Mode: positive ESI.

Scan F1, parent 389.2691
[145.1027] 9
[169.1008] 10 [C13H13+]
[185.1344] 10
[197.1307] 10
[211.1475] 16 [C16H19+]
[243.1434] 8
[335.2379] 19 [C24H31O+ (loss of 3 H2O)]
[336.2441] 9
[353.2464] 89 [C24H33O2+ (loss of 2 H2O)]
[354.2529] 26
[371.2578] 100 [C24H35O3+ (loss of H2O)]
[372.2639] 21
[387.2368] 8
[389.2644] 29 [C24H37O4+ (precursor)]
Assignment: The ion is C24H37O4+. Class: Steroids and steroid derivatives. Estimated probability 1.00. tR 3.6 min.

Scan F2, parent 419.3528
[95.0880] 13
[127.1122] 22 [C8H15O+]
[133.1016] 9 [C10H13+]
[135.1204] 12
[159.1160] 12 [C12H15+]
[175.1485] 8 [C13H19+]
[203.1785] 7 [C15H23+]
[215.1803] 8
[257.2320] 8
[365.3212] 18 [C27H41+ (loss of 3 H2O)]
[383.3309] 100 [C27H43O+ (loss of 2 H2O)]
[384.3333] 20
[385.3399] 7
[401.3433] 23
Assignment: The ion is C27H47O3+. Class: Steroids and steroid derivatives. Estimated probability 0.99. tR 5.3 min.
Ranked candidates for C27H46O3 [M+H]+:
  24S,25-dihydroxycholesterol, CC(CCC(O)C(C)(C)O)C1CCC2C3CC=C4CC(O)CCC4(C)C3CCC12C 0.14
  24,26-dihydroxycholesterol, CC(CO)C(O)CCC(C)C1CCC2C3CC=C4CC(O)CCC4(C)C3CCC12C 0.08
  3alpha,7alpha-Dihydroxy-5beta-cholestan-26-al, CC(C=O)CCCC(C)C1CCC2C3C(O)CC4CC(O)CCC4(C)C3CCC12C 0.05
  something else 0.73

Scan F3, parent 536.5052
[152.1211] 9
[252.2676] 15 [C17H34N+]
[264.2378] 8
[264.2701] 100
[265.2717] 33
[282.2798] 20 [C18H36NO+]
[283.2804] 13
[283.9329] 8
[299.3030] 11
[506.3393] 9
[506.5065] 10
[518.4883] 34
[519.4968] 9
[536.5075] 40 [C34H66NO3+ (precursor)]
Assignment: [M+H]+ of Cer 18:1;O2/16:1, C34H65NO3 (rule-based lipid annotation). Double-bond positions are not determined. tR 8.7 min.

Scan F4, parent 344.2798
[85.0279] 31 [C4H5O2+]
[95.0861] 3 [C7H11+]
[183.1490] 2
[183.1761] 3
[189.1305] 2
[198.0908] 2
[201.1233] 2
[285.2103] 6
[303.9877] 2
[309.1689] 2
[323.8557] 2
[325.2477] 2
[342.2786] 4
[344.2805] 100 [C19H38NO4+ (precursor)]
Assignment: The ion is C19H38NO4+. Class: Fatty Acyls. Estimated probability 0.99. tR 5.0 min.

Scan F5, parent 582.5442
[211.2043] 5 [C14H27O+]
[252.2682] 15 [C17H34N+]
[264.2679] 77 [C18H34N+]
[265.2737] 9
[282.2801] 26
[299.1334] 7
[517.5171] 5
[528.5092] 5
[546.5311] 12
[547.5300] 5
[564.5345] 100 [C36H70NO3+ (loss of H2O)]
[565.5413] 38
[580.2676] 5
[582.5475] 5 [C36H72NO4+ (precursor)]
Assignment: C36H72NO4+; most likely C36H71NO4 as [M+H]+. No structure assigned. Class: Sphingolipids. Estimated probability 0.96. tR 8.7 min.

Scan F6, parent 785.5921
[135.1171] 3
[149.1320] 2
[175.1482] 3
[195.1371] 4
[201.1636] 3
[215.1783] 5 [C16H23+]
[247.1710] 2
[275.2013] 3
[339.2671] 3
[357.2790] 100 [C24H37O2+]
[358.2825] 28
[359.2840] 4
[375.2896] 13 [C24H39O3+]
[376.2927] 4
Assignment: The ion is C48H81O8+. Class: Steroids and steroid derivatives. Estimated probability 1.00. tR 5.2 min.

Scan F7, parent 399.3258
[127.1107] 15 [C8H15O+]
[159.1136] 11
[187.1525] 15
[199.1439] 11
[213.1576] 10
[227.1769] 13
[255.2095] 11 [C19H27+]
[271.2108] 13
[295.2421] 13 [C22H31+]
[363.3036] 17 [C27H39+ (loss of 2 H2O)]
[381.2720] 12
[381.3147] 100 [C27H41O+ (loss of H2O)]
[382.3147] 28
[399.3259] 49 [C27H43O2+ (precursor)]
Assignment: The ion is C27H43O2+. Class: Steroids and steroid derivatives. Estimated probability 1.00. tR 4.6 min.
Ranked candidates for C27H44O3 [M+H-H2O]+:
  Secalciferol, C=C1CCC(O)CC1=CC=C1CCCC2(C)C1CCC2C(C)CCC(O)C(C)(C)O 0.30
  epoxy-7alpha-hydroxycholesterol, CC(CCC1OC1(C)C)C1CCC2C3C(O)C=C4CC(O)CCC4(C)C3CCC12C 0.22
  Tacalcitol, C=C1C(=CC=C2CCCC3(C)C2CCC3C(C)CCC(O)C(C)C)CC(O)CC1O 0.15
  something else 0.33

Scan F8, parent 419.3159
[121.1047] 8
[133.1014] 10 [C10H13+]
[159.1167] 8 [C12H15+]
[169.0960] 8
[173.1372] 9
[213.1642] 12 [C16H21+]
[227.1431] 17 [C16H19O+]
[255.2059] 11
[295.2414] 8
[337.2528] 23 [C24H33O+ (loss of C2H10O3)]
[383.2954] 100 [C26H39O2+ (loss of 2 H2O)]
[384.2997] 16
[401.2984] 28
[402.3157] 8
Assignment: The ion is C26H43O4+. Class: Steroids and steroid derivatives. Estimated probability 1.00. tR 5.5 min.
Ranked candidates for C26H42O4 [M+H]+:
  CCC1C(=O)C2C3CCC(C(C)CCC(=O)O)C3(C)CCC2C2(C)CCC(O)CC12 0.10
  CC(=O)C1CC(O)CC2CCC3C4CCC(C(C)CCC(=O)O)C4(C)CCC3C21C 0.06
  CC(CCCCC(=O)O)C1CCC2C3C(=O)CC4CC(O)CCC4(C)C3CCC12C (in silico) 0.03
  something else 0.81

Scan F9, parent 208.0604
[144.0461] 7
[162.0553] 100 [C9H8NO2+ (loss of CH2O2)]
[163.0593] 10
[190.0491] 19 [C10H8NO3+ (loss of H2O)]
[208.0586] 13 [C10H10NO4+ (precursor)]
Assignment: C10H10NO4+; most likely C10H9NO4 as [M+H]+. No structure assigned. Estimated probability 0.98. tR 1.6 min.
Ranked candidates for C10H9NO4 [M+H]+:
  2-(6-hydroxy-2-oxo-1,3-dihydroindol-3-yl)acetic acid, O=C(O)CC1C(=O)Nc2cc(O)ccc21 0.08
  2-(7-hydroxy-2-oxo-1,3-dihydroindol-3-yl)acetic acid, O=C(O)CC1C(=O)Nc2c(O)cccc21 0.07
  2-(5-hydroxy-2-oxo-1,3-dihydroindol-3-yl)acetic acid, O=C(O)CC1C(=O)Nc2ccc(O)cc21 (in silico) 0.05
  something else 0.80

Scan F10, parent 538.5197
[236.2379] 3
[252.2672] 12 [C17H34N+]
[256.2643] 4
[264.2256] 3
[264.2690] 100 [C18H34N+]
[265.2716] 17
[266.2739] 3
[282.2796] 17 [C18H36NO+]
[490.4986] 2
[502.4999] 11
[503.4985] 4
[520.5104] 92
[521.5118] 31
[522.5125] 5
Assignment: Cer 18:1;O2/16:0, C34H67NO3, [M+H]+; ceramide by its class-specific fragments. Double-bond positions are not determined. tR 9.7 min.

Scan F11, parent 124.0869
[83.0610] 2 [C4H7N2+ (loss of C2H3N)]
[84.0550] 2 [C3H6N3+ (loss of C3H4)]
[115.9656] 2
[116.9689] 2
[124.0862] 100 [C6H10N3+ (precursor)]
Assignment: The ion is C6H10N3+. Estimated probability 1.00. tR 7.7 min.

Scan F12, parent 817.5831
[159.1162] 3
[213.1638] 4
[245.1536] 4
[247.1693] 4
[337.2507] 4 [C24H33O+]
[355.2640] 100 [C24H35O2+]
[356.2670] 23
[357.2689] 4
[373.2747] 78 [C24H37O3+]
[374.2769] 20
[391.2854] 4 [C24H39O4+]
[799.5759] 8
[800.5818] 4
[817.5828] 17 [C48H81O10+ (precursor)]
Assignment: The ion is C48H81O10+. Class: Steroids and steroid derivatives. Estimated probability 1.00. tR 4.5 min.
Ranked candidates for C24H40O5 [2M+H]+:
  cholic acid, CC(CCC(=O)O)C1CCC2C3C(O)CC4CC(O)CCC4(C)C3CC(O)C12C 0.30
  something else 0.70

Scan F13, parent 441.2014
[117.0330] 5 [C8H5O+]
[139.0977] 3
[145.0276] 20 [C9H5O2+]
[149.0576] 3
[177.0551] 100 [C10H9O3+]
[178.0588] 19
[248.1287] 4 [C14H18NO3+]
[256.0338] 3
[265.1543] 60 [C14H21N2O3+]
[266.1585] 12
[267.1586] 4
[291.1289] 6
[347.1286] 3
[441.2034] 50 [C24H29N2O6+ (precursor)]
Assignment: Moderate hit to Diferuloyl putrescine, COc1cc(C=CC(=O)NCCCCNC(=O)C=Cc2ccc(O)c(OC)c2)ccc1O; C24H28N2O6 as [M+H]+. The formula is firmer than the structure. (Benzenoids / Phenols). tR 3.5 min.

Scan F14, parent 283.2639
[83.0855] 34 [C6H11+]
[85.1013] 36 [C6H13+]
[95.0858] 28 [C7H11+]
[97.1009] 33 [C7H13+]
[121.1010] 26 [C9H13+]
[125.0960] 32 [C8H13O+]
[135.1169] 34 [C10H15+]
[139.1115] 33 [C9H15O+]
[149.1325] 38 [C11H17+]
[153.1273] 32 [C10H17O+]
[163.1481] 31
[167.1431] 27 [C11H19O+]
[247.2425] 96 [C18H31+ (loss of 2 H2O)]
[265.2529] 100 [C18H33O+ (loss of H2O)]
Assignment: The ion is C18H35O2+. Estimated probability 1.00. tR 6.3 min.

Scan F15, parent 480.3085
[109.0987] 10
[173.0217] 10
[179.1847] 7
[308.2941] 8 [C20H38NO+]
[339.2899] 100 [C21H39O3+]
[340.2970] 12
[341.2946] 9
[416.2274] 10
[419.2579] 14
[442.3377] 8
[443.3481] 15
[462.2904] 10
[477.2888] 12
[480.3131] 75 [C23H47NO7P+ (precursor)]
Assignment: lysophosphatidylethanolamine; LPE 18:1; C23H46NO7P; [M+H]+. Double-bond position and branching are not determined. tR 6.1 min.

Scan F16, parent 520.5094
[123.1172] 15 [C9H15+]
[133.1053] 11
[168.9210] 10
[195.9739] 8
[252.2695] 10
[264.2689] 100 [C18H34N+]
[265.2699] 28
[282.2784] 42 [C18H36NO+]
[346.6520] 8
[502.5036] 9
[505.2097] 10
[518.3444] 18
[518.4813] 9
[520.5082] 88 [C34H66NO2+ (precursor)]
Assignment: [M+H-H2O]+ of Cer 18:1;O2/16:0, C34H67NO3 (rule-based lipid annotation). Double-bond positions are not determined. tR 8.9 min.

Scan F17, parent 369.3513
[81.0690] 4 [C6H9+]
[95.0845] 6 [C7H11+]
[109.1005] 7 [C8H13+]
[119.0854] 3 [C9H11+]
[123.1165] 5 [C9H15+]
[135.1165] 10 [C10H15+]
[147.1173] 22 [C11H15+]
[149.1320] 4 [C11H17+]
[161.1322] 13 [C12H17+]
[175.1501] 6
[215.1779] 6
[233.2271] 4
[243.2104] 4 [C18H27+]
[369.3515] 100 [C27H45+ (precursor)]
Assignment: The ion is C27H45+. Class: Steroids and steroid derivatives. Estimated probability 1.00. tR 9.5 min.

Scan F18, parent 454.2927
[85.0989] 2
[109.0976] 2
[216.0617] 9
[282.2804] 7
[283.2825] 4
[313.2737] 100 [C19H37O3+]
[314.2775] 30
[393.2385] 4
[394.2502] 2
[436.2811] 13 [C21H43NO6P+ (loss of H2O)]
[437.2869] 10
[454.2951] 56 [C21H45NO7P+ (precursor)]
Assignment: [M+H]+ of LPE 16:0, C21H44NO7P (rule-based lipid annotation). tR 5.9 min.

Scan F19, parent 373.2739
[119.0840] 7
[161.1254] 9
[177.1277] 9 [C12H17O+]
[197.1301] 8
[199.1492] 11
[203.1756] 12
[207.1375] 7 [C13H19O2+]
[241.2119] 7
[351.0173] 7
[351.8233] 7
[355.2625] 100 [C24H35O2+ (loss of H2O)]
[356.2740] 20
[358.0149] 8
[373.2695] 28 [C24H37O3+ (precursor)]
Assignment: The ion is C24H37O3+. Class: Steroids and steroid derivatives. Estimated probability 0.99. tR 4.8 min.
Ranked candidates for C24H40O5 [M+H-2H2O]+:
  cholic acid, CC(CCC(=O)O)C1CCC2C3C(O)CC4CC(O)CCC4(C)C3CC(O)C12C 0.10
  something else 0.90

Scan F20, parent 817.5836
[337.2541] 3
[355.2639] 85 [C24H35O2+]
[356.2672] 20
[357.2707] 2
[373.2743] 100 [C24H37O3+]
[374.2777] 26
[375.2807] 3
[391.2848] 27 [C24H39O4+]
[392.2884] 7
[781.5630] 2
[799.5718] 6 [C48H79O9+ (loss of H2O)]
[800.5758] 3
[817.5855] 8 [C48H81O10+ (precursor)]
Assignment: The ion is C48H81O10+. Class: Steroids and steroid derivatives. Estimated probability 1.00. tR 3.9 min.
Ranked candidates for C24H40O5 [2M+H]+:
  cholic acid, CC(CCC(=O)O)C1CCC2C3C(O)CC4CC(O)CCC4(C)C3CC(O)C12C 0.30
  something else 0.70

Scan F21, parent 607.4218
[83.0830] 6
[99.1231] 9
[165.0912] 100 [C10H13O2+]
[166.0961] 16
[189.0927] 6
[243.2111] 6 [C18H27+]
[327.1875] 8
[357.2533] 6
[364.2354] 7
[429.2147] 5
[431.3874] 42 [C29H51O2+]
[432.3891] 10
[564.1709] 6
[604.4248] 6
Assignment: The ion is C35H59O8+. Class: Prenol lipids. Estimated probability 0.95. tR 6.9 min.

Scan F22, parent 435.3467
[127.1108] 26 [C8H15O+]
[145.0982] 9
[159.1158] 8 [C12H15+]
[215.1756] 9
[227.1779] 8
[254.2044] 10
[363.3054] 17 [C27H39+ (loss of H8O4)]
[381.3148] 100 [C27H41O+ (loss of 3 H2O)]
[382.3198] 40
[383.3185] 9
[399.3238] 58 [C27H43O2+ (loss of 2 H2O)]
[400.3312] 17 [C27H44O2+•]
[417.3382] 20
[418.3393] 10
Assignment: The ion is C27H47O4+. Class: Steroids and steroid derivatives. Estimated probability 1.00. tR 4.6 min.
Ranked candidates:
  5beta-Bufol, CC(CCCC(C)(O)CO)C1CCC2C3C(O)CC4CC(O)CCC4(C)C3CC(O)C12C as [M+H-H2O]+ 0.07
  Anhydrocyprinol, CC(CCCC1COC1)C1CCC2C3C(O)CC4CC(O)CCC4(C)C3CC(O)C12C as [M+H]+ 0.04
  5beta-Cholest-25-ene-3alpha,7alpha,12alpha,24-tetrol, C=C(C)C(O)CCC(C)C1CCC2C3C(O)CC4CC(O)CCC4(C)C3CC(O)C12C as [M+H]+ 0.03
  something else 0.86

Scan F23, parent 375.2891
[81.0700] 18 [C6H9+]
[93.0685] 13
[133.1020] 13
[145.1031] 10
[149.1323] 27 [C11H17+]
[161.1348] 12
[173.1338] 11
[201.1630] 12 [C15H21+]
[255.2065] 13
[355.2641] 30
[357.2773] 100 [C24H37O2+ (loss of H2O)]
[358.2895] 13
[359.2845] 11
[373.2713] 16
Assignment: The ion is C24H39O3+. Class: Steroids and steroid derivatives. Estimated probability 1.00. tR 4.4 min.

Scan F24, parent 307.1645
[116.0060] 4
[124.0726] 7
[126.0864] 6
[130.1468] 5
[136.0755] 28 [C8H10NO+]
[137.0797] 5
[138.0913] 45 [C8H12NO+]
[152.0708] 16 [C8H10NO2+]
[164.0710] 100 [C9H10NO2+]
[170.0825] 6
[182.0822] 44
[184.0924] 4
[289.1544] 18 [C16H21N2O3+ (loss of H2O)]
[307.1645] 22 [C16H23N2O4+ (precursor)]
Assignment: The ion is C16H23N2O4+. Estimated probability 0.99. tR 2.8 min.

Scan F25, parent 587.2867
[239.1531] 7 [C16H19N2+]
[343.1652] 100 [C19H23N2O4+]
[344.1744] 16 [C22H22N3O+]
[346.1913] 9 [C22H24N3O+]
[347.1937] 8
[360.2079] 7
[390.1800] 10 [C23H24N3O3+]
[462.2020] 21 [C26H28N3O5+]
[463.2060] 19
[464.2163] 24 [C26H30N3O5+]
[465.2279] 18
[466.2356] 16
[585.2689] 7
[587.2879] 37 [C33H39N4O6+ (precursor)]
Assignment: C33H39N4O6+; most likely C33H38N4O6 as [M+H]+. No structure assigned. Class: Tetrapyrroles and derivatives. Estimated probability 0.92. tR 4.2 min.
Ranked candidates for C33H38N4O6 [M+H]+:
  C=CC1=C(C)C(Cc2[nH]c(C=c3[nH]c(=CC4=NC(=O)C(C)C4=CC)c(C)c3CCC(=O)O)c(CCC(=O)O)c2C)NC1=O 0.30
  something else 0.70

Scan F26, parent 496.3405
[124.9983] 6
[184.0736] 100 [C5H15NO4P+]
[185.0751] 10
[496.3427] 23 [C24H51NO7P+ (precursor)]
Assignment: The ion is C24H51NO7P+. Class: Glycerophospholipids. Estimated probability 0.99. tR 6.0 min.

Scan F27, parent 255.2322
[83.0853] 20 [C6H11+]
[95.0844] 17 [C7H11+]
[97.0647] 17 [C6H9O+]
[97.1001] 21 [C7H13+]
[111.0798] 24 [C7H11O+]
[125.0953] 16 [C8H13O+]
[139.1109] 20 [C9H15O+]
[149.1330] 25
[153.1260] 33
[163.1472] 23
[167.1424] 25 [C11H19O+ (loss of C5H12O)]
[181.1628] 14
[219.2102] 100 [C16H27+ (loss of 2 H2O)]
[237.2218] 75 [C16H29O+ (loss of H2O)]
Assignment: The ion is C16H31O2+. Estimated probability 1.00. tR 5.7 min.

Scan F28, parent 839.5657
[355.2637] 12 [C24H35O2+]
[356.2669] 6
[373.2736] 4 [C24H37O3+]
[374.2771] 3
[431.2775] 100
[432.2804] 27
[433.2840] 4
[447.2442] 2
[449.2880] 7
[465.2542] 4
[632.4133] 5
[632.9155] 4
[633.4187] 2
[839.5663] 25 [C48H80NaO10+ (precursor)]
Assignment: The ion is C48H80NaO10+. Class: Steroids and steroid derivatives. Estimated probability 1.00. tR 4.5 min.

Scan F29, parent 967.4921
[357.2775] 11 [C24H37O2+]
[379.2603] 9 [C24H36NaO2+]
[380.2613] 3
[397.2724] 100
[398.2746] 28
[399.2759] 6
[415.2866] 5 [C23H43O4S+]
[495.2451] 7
[496.2407] 6
[497.2364] 3
[869.5226] 9 [C48H78NaO10S+ (loss of H2O4S)]
[870.5269] 5
[887.5350] 3
[967.4919] 8 [C48H80NaO14S2+ (precursor)]
Assignment: The ion is C48H80NaO14S2+. Class: Steroids and steroid derivatives. Estimated probability 1.00. tR 4.4 min.
Ranked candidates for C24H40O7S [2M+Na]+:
  CC(CCC(=O)O)C1CCC2C3CCC4CC(OS(=O)(=O)O)CCC4(C)C3CC(O)C12C 0.30
  Ursodeoxycholic acid 3-sulfate, CC(CCC(=O)O)C1CCC2C3C(O)CC4CC(OS(=O)(=O)O)CCC4(C)C3CCC12C 0.05
  something else 0.65

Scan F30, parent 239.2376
[79.0548] 7 [C6H7+]
[81.0691] 23 [C6H9+]
[83.0841] 23
[85.1012] 83 [C6H13+]
[95.0686] 13
[95.0849] 100 [C7H11+]
[97.1007] 21 [C7H13+]
[98.1043] 8
[99.1168] 15 [C7H15+]
[109.1026] 33
[123.1168] 17 [C9H15+]
[137.1327] 8 [C10H17+]
[221.2251] 9 [C16H29+ (loss of H2O)]
[239.2408] 14
Assignment: The ion is C16H31O+. Class: Fatty Acyls. Estimated probability 1.00. tR 7.5 min.

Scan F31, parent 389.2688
[193.1232] 8
[211.1479] 7 [C16H19+]
[227.1409] 7
[245.1535] 16 [C16H21O2+]
[271.1695] 13 [C18H23O2+]
[317.2274] 9
[335.2378] 39 [C24H31O+ (loss of 3 H2O)]
[336.2408] 10
[353.2479] 100 [C24H33O2+ (loss of 2 H2O)]
[354.2516] 23
[355.2568] 7
[371.2591] 49 [C24H35O3+ (loss of H2O)]
[372.2621] 11
[389.2692] 61 [C24H37O4+ (precursor)]
Assignment: The ion is C24H37O4+. Class: Steroids and steroid derivatives. Estimated probability 1.00. tR 4.2 min.

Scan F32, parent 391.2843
[119.0846] 7 [C9H11+]
[121.1003] 8 [C9H13+]
[133.1025] 11
[145.1021] 12
[147.1164] 11 [C11H15+]
[159.1165] 13 [C12H15+]
[161.1316] 13 [C12H17+]
[207.1361] 10
[213.1626] 8 [C16H21+]
[355.2640] 100 [C24H35O2+ (loss of 2 H2O)]
[356.2657] 25
[373.2742] 78 [C24H37O3+ (loss of H2O)]
[374.2785] 20
[391.2839] 6
Assignment: The ion is C24H39O4+. Class: Steroids and steroid derivatives. Estimated probability 1.00. tR 4.5 min.

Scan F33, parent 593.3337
[124.0753] 8 [C7H10NO+]
[140.0671] 5
[164.0701] 7 [C9H10NO2+]
[180.1023] 100 [C10H14NO2+]
[181.1053] 9
[303.1704] 83 [C17H23N2O3+]
[304.1732] 18
[343.1649] 45 [C19H23N2O4+]
[344.1726] 14 [C19H24N2O4+•]
[468.2494] 16 [C26H34N3O5+]
[469.2550] 8
[555.2682] 3
[591.3212] 23
[593.3334] 15 [C33H45N4O6+ (precursor)]
Assignment: C33H45N4O6+; most likely C33H44N4O6 as [M+H]+. No structure assigned. Class: Tetrapyrroles and derivatives. Estimated probability 0.98. tR 4.6 min.
Ranked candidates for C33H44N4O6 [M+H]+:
  Urobilinogen, CCC1=C(C)C(Cc2[nH]c(Cc3[nH]c(CC4NC(=O)C(C)=C4CC)c(C)c3CCC(=O)O)c(CCC(=O)O)c2C)NC1=O 0.47
  CCC1=C(C)C(Cc2[nH]c(Cc3[nH]c(CC4NC(=O)C(CC)=C4C)c(C)c3CCC(=O)O)c(CCC(=O)O)c2C)NC1=O 0.14
  something else 0.39

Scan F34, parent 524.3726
[104.1102] 11
[117.1009] 8
[184.0735] 100 [C5H15NO4P+]
[197.1066] 6
[327.1965] 11
[337.2314] 5
[338.2124] 7
[339.2839] 13
[341.3088] 6
[353.3002] 8
[354.2997] 5 [C21H40NO3+]
[522.2521] 5
[522.3424] 9
[524.3691] 57 [C26H55NO7P+ (precursor)]
Assignment: The ion is C26H55NO7P+. Class: Glycerophospholipids. Estimated probability 1.00. tR 6.7 min.

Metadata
Organism or sample type: Homo sapiens
MS platform: impact
Preparation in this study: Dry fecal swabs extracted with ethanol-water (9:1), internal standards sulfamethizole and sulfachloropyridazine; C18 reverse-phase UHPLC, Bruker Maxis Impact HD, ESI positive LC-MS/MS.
Sample: method: C18 reverse phase, ESI positive, Maxis Impact HD; material: feces; extract: ethanol-water (9:1); clinical group: healthy; time: day 0
Dataset: Malawi Legume Study
Repository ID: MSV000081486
